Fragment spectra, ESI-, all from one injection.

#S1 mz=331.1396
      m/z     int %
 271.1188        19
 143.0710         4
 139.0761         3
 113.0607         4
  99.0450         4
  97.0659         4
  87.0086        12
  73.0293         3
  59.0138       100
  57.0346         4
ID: Composition C15H23O8-; not identified further. Eluted at 1740 s. Collision energy 30.
Peak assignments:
- 271.1188 C13H19O6-
- 143.0710 C7H11O3-
- 87.0086 C3H3O3-
- 59.0138 C2H3O2-
- 57.0346 C3H5O-

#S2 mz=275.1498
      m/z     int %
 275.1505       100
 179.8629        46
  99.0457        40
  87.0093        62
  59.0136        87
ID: Composition C13H23O6-; not identified further. Eluted at 1739 s. Collision energy 30.
Peak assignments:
- 275.1505 C13H23O6- precursor
- 99.0457 C5H7O2-
- 87.0093 C3H3O3-
- 59.0136 C2H3O2-

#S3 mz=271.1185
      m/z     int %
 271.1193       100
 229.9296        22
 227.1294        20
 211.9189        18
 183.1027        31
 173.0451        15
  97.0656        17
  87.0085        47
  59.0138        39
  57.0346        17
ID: Composition C13H19O6-; not identified further. Eluted at 1736 s. Collision energy 30.
Peak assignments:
- 271.1193 C13H19O6- precursor
- 227.1294 C12H19O4-
- 183.1027 C10H15O3-
- 173.0451 C7H9O5-
- 97.0656 C6H9O-
- 87.0085 C3H3O3-
- 59.0138 C2H3O2-
- 57.0346 C3H5O-

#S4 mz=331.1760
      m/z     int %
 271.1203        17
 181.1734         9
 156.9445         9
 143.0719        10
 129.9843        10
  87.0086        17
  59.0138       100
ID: Composition C16H27O7-; not identified further. Eluted at 1738 s. Collision energy 30.
Peak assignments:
- 143.0719 C7H11O3-
- 87.0086 C3H3O3-
- 59.0138 C2H3O2-

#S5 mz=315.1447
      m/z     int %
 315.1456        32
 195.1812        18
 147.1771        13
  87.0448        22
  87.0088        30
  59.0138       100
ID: Composition C15H23O7-; not identified further. Eluted at 1730 s. Collision energy 30.
Peak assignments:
- 315.1456 C15H23O7- precursor
- 87.0448 C4H7O2-
- 87.0088 C3H3O3-
- 59.0138 C2H3O2-

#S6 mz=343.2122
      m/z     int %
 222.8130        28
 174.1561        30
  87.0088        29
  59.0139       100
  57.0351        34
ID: Composition C18H31O6-; not identified further. Eluted at 1743 s. Collision energy 30.
Peak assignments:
- 87.0088 C3H3O3-
- 59.0139 C2H3O2-
- 57.0351 C3H5O-

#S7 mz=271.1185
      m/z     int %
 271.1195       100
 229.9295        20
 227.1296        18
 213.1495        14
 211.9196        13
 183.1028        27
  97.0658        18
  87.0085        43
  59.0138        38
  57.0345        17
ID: Composition C13H19O6-; not identified further. Eluted at 1741 s. Collision energy 30.
Peak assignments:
- 271.1195 C13H19O6- precursor
- 227.1296 C12H19O4-
- 183.1028 C10H15O3-
- 97.0658 C6H9O-
- 87.0085 C3H3O3-
- 59.0138 C2H3O2-
- 57.0345 C3H5O-

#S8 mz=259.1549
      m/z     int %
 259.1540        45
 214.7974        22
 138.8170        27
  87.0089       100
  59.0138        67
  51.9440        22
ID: Composition C13H23O5-; not identified further. Eluted at 1732 s. Collision energy 30.
Peak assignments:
- 259.1540 C13H23O5- precursor
- 87.0089 C3H3O3-
- 59.0138 C2H3O2-

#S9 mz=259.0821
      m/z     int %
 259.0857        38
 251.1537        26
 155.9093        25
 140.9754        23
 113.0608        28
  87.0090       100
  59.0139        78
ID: Composition C11H15O7-; not identified further. Eluted at 1737 s. Collision energy 30.
Peak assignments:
- 113.0608 C6H9O2-
- 87.0090 C3H3O3-
- 59.0139 C2H3O2-

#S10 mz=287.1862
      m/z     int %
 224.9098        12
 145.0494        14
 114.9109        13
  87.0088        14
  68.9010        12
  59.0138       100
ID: Composition C15H27O5-; not identified further. Eluted at 1734 s. Collision energy 30.
Peak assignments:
- 87.0088 C3H3O3-
- 59.0138 C2H3O2-

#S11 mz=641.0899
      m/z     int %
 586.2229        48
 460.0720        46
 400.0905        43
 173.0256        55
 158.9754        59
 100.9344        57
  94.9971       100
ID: Not annotated. Eluted at 1741 s. Collision energy 30.

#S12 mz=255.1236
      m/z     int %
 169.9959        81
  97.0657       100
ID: Composition C13H19O5-; not identified further. This ion alone may not settle the call. Eluted at 1737 s. Collision energy 30.
Peak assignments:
- 97.0657 C6H9O-

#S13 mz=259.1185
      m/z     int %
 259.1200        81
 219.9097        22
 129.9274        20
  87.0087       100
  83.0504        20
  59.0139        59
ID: Composition C12H19O6-; not identified further. Eluted at 1739 s. Collision energy 30.
Candidates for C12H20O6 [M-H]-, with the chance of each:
- 26% 8-[(2S,4S)-2,4-dihydroxy-3-oxooxolan-2-yl]octanoic acid, O=C(O)CCCCCCCC1(O)OCC(O)C1=O
- 4% CC(C)C1OC(=O)CC(O)C(O)C=CC(O)C1O (in silico)
- 70% none of these
Peak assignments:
- 259.1200 C12H19O6- precursor
- 87.0087 C3H3O3-
- 83.0504 C5H7O-
- 59.0139 C2H3O2-

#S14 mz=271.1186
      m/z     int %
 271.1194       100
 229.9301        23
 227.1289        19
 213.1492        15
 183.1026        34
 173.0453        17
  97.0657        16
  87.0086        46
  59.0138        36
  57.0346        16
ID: Composition C13H19O6-; not identified further. Eluted at 1730 s. Collision energy 30.
Peak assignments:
- 271.1194 C13H19O6- precursor
- 227.1289 C12H19O4-
- 183.1026 C10H15O3-
- 173.0453 C7H9O5-
- 97.0657 C6H9O-
- 87.0086 C3H3O3-
- 59.0138 C2H3O2-
- 57.0346 C3H5O-

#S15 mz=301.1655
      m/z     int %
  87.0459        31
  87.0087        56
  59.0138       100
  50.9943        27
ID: Composition C15H25O6-; not identified further. Eluted at 1747 s. Collision energy 30.
Peak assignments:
- 87.0459 C4H7O2-
- 87.0087 C3H3O3-
- 59.0138 C2H3O2-

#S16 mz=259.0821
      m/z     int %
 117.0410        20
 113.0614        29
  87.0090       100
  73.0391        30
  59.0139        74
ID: Composition C11H15O7-; not identified further. Eluted at 1746 s. Collision energy 30.
Candidates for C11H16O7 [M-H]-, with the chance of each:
- 9% CC(=O)C1(O)OC(C)C(O)(C(C)=O)C1(O)C(C)=O
- 7% CC(=O)OC1C(C)OC(O)(C(C)=O)C1(O)C(C)=O
- 4% CC(=O)OC1C(C)OC(O)(C(C)=O)C1OC(C)=O
- 80% none of these
Peak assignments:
- 113.0614 C6H9O2-
- 87.0090 C3H3O3-
- 59.0139 C2H3O2-

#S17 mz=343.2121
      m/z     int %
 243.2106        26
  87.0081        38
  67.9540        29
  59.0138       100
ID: Composition C18H31O6-; not identified further. Eluted at 1730 s. Collision energy 30.
Peak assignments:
- 87.0081 C3H3O3-
- 59.0138 C2H3O2-

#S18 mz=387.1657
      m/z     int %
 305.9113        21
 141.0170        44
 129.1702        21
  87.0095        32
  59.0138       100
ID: Composition C18H27O9-; not identified further. Eluted at 1737 s. Collision energy 30.
Peak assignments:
- 87.0095 C3H3O3-
- 59.0138 C2H3O2-

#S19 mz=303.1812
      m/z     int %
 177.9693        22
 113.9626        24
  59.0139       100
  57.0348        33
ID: Composition C15H27O6-; not identified further. Eluted at 1739 s. Collision energy 30.
Peak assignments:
- 59.0139 C2H3O2-
- 57.0348 C3H5O-

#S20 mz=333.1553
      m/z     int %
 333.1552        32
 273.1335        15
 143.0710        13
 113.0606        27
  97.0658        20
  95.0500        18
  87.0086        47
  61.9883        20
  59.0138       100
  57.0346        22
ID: Composition C15H25O8-; not identified further. Eluted at 1735 s. Collision energy 30.
Peak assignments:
- 333.1552 C15H25O8- precursor
- 273.1335 C13H21O6-
- 143.0710 C7H11O3-
- 113.0606 C6H9O2-
- 97.0658 C6H9O-
- 95.0500 C6H7O-
- 87.0086 C3H3O3-
- 59.0138 C2H3O2-
- 57.0346 C3H5O-

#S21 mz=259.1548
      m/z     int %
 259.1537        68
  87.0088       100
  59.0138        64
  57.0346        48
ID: Composition C13H23O5-; not identified further. Eluted at 1738 s. Collision energy 30.
Peak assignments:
- 259.1537 C13H23O5- precursor
- 87.0088 C3H3O3-
- 59.0138 C2H3O2-
- 57.0346 C3H5O-

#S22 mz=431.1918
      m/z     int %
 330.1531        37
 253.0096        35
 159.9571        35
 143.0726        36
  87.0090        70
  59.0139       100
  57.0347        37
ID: Composition C20H31O10-; not identified further. Eluted at 1740 s. Collision energy 30.
Peak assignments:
- 87.0090 C3H3O3-
- 59.0139 C2H3O2-
- 57.0347 C3H5O-

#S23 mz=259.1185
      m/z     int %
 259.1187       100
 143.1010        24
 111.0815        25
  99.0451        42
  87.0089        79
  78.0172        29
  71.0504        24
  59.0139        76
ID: Composition C12H19O6-; not identified further. Eluted at 1745 s. Collision energy 30.
Peak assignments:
- 259.1187 C12H19O6- precursor
- 111.0815 C7H11O-
- 99.0451 C5H7O2-
- 87.0089 C3H3O3-
- 71.0504 C4H7O-
- 59.0139 C2H3O2-

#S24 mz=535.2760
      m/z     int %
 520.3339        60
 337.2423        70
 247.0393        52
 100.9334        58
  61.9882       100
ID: Unknown. Eluted at 1738 s. Collision energy 30.

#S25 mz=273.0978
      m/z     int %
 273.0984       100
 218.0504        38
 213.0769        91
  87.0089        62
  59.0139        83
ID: Composition C12H17O7-; not identified further. Eluted at 1730 s. Collision energy 30.
Peak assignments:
- 273.0984 C12H17O7- precursor
- 213.0769 C10H13O5-
- 87.0089 C3H3O3-
- 59.0139 C2H3O2-

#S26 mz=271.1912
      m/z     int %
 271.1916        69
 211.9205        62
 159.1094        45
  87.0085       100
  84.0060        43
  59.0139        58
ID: Composition C15H27O4-; not identified further. Eluted at 1746 s. Collision energy 30.
Peak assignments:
- 271.1916 C15H27O4- precursor
- 87.0085 C3H3O3-
- 59.0139 C2H3O2-

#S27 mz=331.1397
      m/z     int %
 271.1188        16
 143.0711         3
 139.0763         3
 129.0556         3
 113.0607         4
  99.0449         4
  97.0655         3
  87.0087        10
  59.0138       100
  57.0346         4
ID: Composition C15H23O8-; not identified further. Eluted at 1729 s. Collision energy 30.
Peak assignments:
- 271.1188 C13H19O6-
- 113.0607 C6H9O2-
- 87.0087 C3H3O3-
- 59.0138 C2H3O2-
- 57.0346 C3H5O-

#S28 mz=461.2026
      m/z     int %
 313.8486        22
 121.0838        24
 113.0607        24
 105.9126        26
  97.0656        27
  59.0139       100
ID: Composition C21H33O11-; not identified further. Eluted at 1737 s. Collision energy 30.
Peak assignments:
- 113.0607 C6H9O2-
- 97.0656 C6H9O-
- 59.0139 C2H3O2-

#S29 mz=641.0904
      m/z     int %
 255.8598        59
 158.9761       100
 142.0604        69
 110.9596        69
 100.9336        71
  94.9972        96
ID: Unassigned. Eluted at 1728 s. Collision energy 30.

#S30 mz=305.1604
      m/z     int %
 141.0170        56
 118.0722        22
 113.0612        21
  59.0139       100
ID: Composition C14H25O7-; not identified further. This ion alone may not settle the call. Eluted at 1734 s. Collision energy 30.
Peak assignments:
- 113.0612 C6H9O2-
- 59.0139 C2H3O2-

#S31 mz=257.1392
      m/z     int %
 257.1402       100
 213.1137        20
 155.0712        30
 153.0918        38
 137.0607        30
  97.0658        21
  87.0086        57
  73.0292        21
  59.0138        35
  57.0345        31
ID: Composition C13H21O5-; not identified further. Eluted at 1745 s. Collision energy 30.
Peak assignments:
- 257.1402 C13H21O5- precursor
- 213.1137 C11H17O4-
- 155.0712 C8H11O3-
- 153.0918 C9H13O2-
- 137.0607 C8H9O2-
- 97.0658 C6H9O-
- 87.0086 C3H3O3-
- 73.0292 C3H5O2-
- 59.0138 C2H3O2-
- 57.0345 C3H5O-

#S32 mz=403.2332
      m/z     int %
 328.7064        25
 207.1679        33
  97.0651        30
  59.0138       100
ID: Composition C20H35O8-; not identified further. Eluted at 1730 s. Collision energy 30.
Peak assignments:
- 97.0651 C6H9O-
- 59.0138 C2H3O2-

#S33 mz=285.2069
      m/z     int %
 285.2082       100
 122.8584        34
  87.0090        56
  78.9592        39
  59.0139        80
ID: Composition C16H29O4-; not identified further. Eluted at 1742 s. Collision energy 30.
Peak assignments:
- 285.2082 C16H29O4- precursor
- 87.0090 C3H3O3-
- 59.0139 C2H3O2-

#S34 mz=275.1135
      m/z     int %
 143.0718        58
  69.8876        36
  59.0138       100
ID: Composition C12H19O7-; not identified further. Eluted at 1741 s. Collision energy 30.
Peak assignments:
- 143.0718 C7H11O3-
- 59.0138 C2H3O2-

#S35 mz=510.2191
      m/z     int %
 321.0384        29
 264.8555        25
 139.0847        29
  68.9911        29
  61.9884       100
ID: No confident match or formula. Eluted at 1730 s. Collision energy 30.

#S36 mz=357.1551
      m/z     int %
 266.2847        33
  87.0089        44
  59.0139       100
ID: Composition C17H25O8-; not identified further. Eluted at 1732 s. Collision energy 30.
Peak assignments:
- 87.0089 C3H3O3-
- 59.0139 C2H3O2-

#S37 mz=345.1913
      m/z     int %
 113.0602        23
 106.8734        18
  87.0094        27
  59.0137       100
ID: Composition C17H29O7-; not identified further. Eluted at 1734 s. Collision energy 30.
Peak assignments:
- 113.0602 C6H9O2-
- 87.0094 C3H3O3-
- 59.0137 C2H3O2-

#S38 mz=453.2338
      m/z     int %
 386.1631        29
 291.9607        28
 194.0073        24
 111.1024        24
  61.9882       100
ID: Not annotated. Eluted at 1739 s. Collision energy 30.

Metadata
Mass spectrometer: Thermo Orbitrap ID-X Tribrid
Study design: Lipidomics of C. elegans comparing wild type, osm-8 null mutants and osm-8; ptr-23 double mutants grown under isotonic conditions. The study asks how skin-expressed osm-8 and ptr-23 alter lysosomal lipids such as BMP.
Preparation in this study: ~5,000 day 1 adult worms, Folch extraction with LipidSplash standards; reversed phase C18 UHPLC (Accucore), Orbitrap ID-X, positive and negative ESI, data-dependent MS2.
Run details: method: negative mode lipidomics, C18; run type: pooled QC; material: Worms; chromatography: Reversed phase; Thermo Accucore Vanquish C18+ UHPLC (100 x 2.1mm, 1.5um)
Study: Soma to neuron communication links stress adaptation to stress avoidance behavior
